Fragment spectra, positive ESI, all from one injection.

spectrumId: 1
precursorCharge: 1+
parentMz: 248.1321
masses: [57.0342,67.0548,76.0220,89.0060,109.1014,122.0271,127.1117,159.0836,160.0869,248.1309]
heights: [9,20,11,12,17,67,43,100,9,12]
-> C11H22NO3S+; most likely C11H21NO3S as [M+H]+. No structure assigned. Likely class: Carboxylic acids and derivatives. Estimated probability 0.99. RT = 143 s.
Possible structures for C11H21NO3S [M+H]+ (probability): CCCCCC(=O)CCSCC(N)C(=O)O (in silico), p=16% | something else, p=84%
Annotated peaks: 57.0342 C3H5O+ | 67.0548 C5H7+ | 76.0220 C2H6NS+ | 89.0060 C3H5OS+ | 109.1014 C8H13+ | 122.0271 C3H8NO2S+ | 127.1117 C8H15O+ | 159.0836 C8H15OS+ | 248.1309 C11H22NO3S+ (precursor)

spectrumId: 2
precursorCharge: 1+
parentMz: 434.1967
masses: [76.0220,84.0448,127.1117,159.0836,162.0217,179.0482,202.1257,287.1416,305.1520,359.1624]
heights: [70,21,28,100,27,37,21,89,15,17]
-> C18H32N3O7S+; most likely C18H31N3O7S as [M+H]+. No structure assigned. Likely class: Carboxylic acids and derivatives. Estimated probability 0.97. RT = 145 s.
Possible structures for C18H31N3O7S [M+H]+ (probability): CCCCCC(=O)CCSCC(NC(=O)CCC(N)C(=O)O)C(=O)NCC(=O)O (in silico), p=21% | something else, p=79%
Annotated peaks: 76.0220 C2H6NS+ | 84.0448 C4H6NO+ | 127.1117 C8H15O+ | 159.0836 C8H15OS+ | 162.0217 C5H8NO3S+ | 202.1257 C10H20NOS+ | 287.1416 C13H23N2O3S+

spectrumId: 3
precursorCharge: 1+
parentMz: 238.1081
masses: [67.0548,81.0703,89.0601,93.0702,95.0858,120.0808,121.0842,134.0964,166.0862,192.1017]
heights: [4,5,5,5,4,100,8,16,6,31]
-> C12H16NO4+; most likely C12H15NO4 as [M+H]+. No structure assigned. Likely class: Carboxylic acids and derivatives. Estimated probability 0.92. RT = 144 s.
Possible structures for C12H15NO4 [M+H]+ (probability): N-lactoyl-phenylalanine, CC(O)C(=O)NC(Cc1ccccc1)C(=O)O, p=21% | something else, p=79%
Annotated peaks: 67.0548 C5H7+ | 81.0703 C6H9+ | 89.0601 C4H9O2+ | 93.0702 C7H9+ | 95.0858 C7H11+ | 120.0808 C8H10N+ | 134.0964 C9H12N+ | 166.0862 C9H12NO2+ | 192.1017 C11H14NO2+

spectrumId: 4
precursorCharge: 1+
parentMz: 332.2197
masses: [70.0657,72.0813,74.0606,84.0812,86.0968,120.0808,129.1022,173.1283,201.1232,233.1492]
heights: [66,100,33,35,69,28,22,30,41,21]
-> C15H30N3O5+; most likely C15H29N3O5 as [M+H]+. No structure assigned. Estimated probability 0.99. RT = 137 s.
Annotated peaks: 70.0657 C4H8N+ | 72.0813 C4H10N+ | 74.0606 C3H8NO+ | 84.0812 C5H10N+ | 86.0968 C5H12N+ | 120.0808 C8H10N+ | 129.1022 C6H13N2O+ | 173.1283 C8H17N2O2+ | 201.1232 C9H17N2O3+ | 233.1492 C10H21N2O4+

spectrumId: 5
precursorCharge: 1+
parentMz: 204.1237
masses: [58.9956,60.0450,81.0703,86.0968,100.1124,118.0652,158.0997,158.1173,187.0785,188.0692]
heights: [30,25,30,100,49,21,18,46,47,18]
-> Composition C9H18NO4+; not identified further. Likely class: Carboxylic acids and derivatives. Estimated probability 1.00. RT = 142 s.
Annotated peaks: 60.0450 C2H6NO+ | 81.0703 C6H9+ | 86.0968 C5H12N+ | 100.1124 C6H14N+ | 118.0652 C8H8N+ | 158.1173 C8H16NO2+

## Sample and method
Sample origin: Mus musculus
Acquired on: Q Exactive Plus
Study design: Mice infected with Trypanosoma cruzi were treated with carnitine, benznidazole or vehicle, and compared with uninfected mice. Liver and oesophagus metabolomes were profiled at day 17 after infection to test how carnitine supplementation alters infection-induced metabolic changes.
This injection: material: oesophagus; health: acute Chagas disease; time: 17 days after infection; strain: C3H/HeJ; method: C8 column, positive mode, Q Exactive Plus; treatment: infected, vehicle (water)
Project: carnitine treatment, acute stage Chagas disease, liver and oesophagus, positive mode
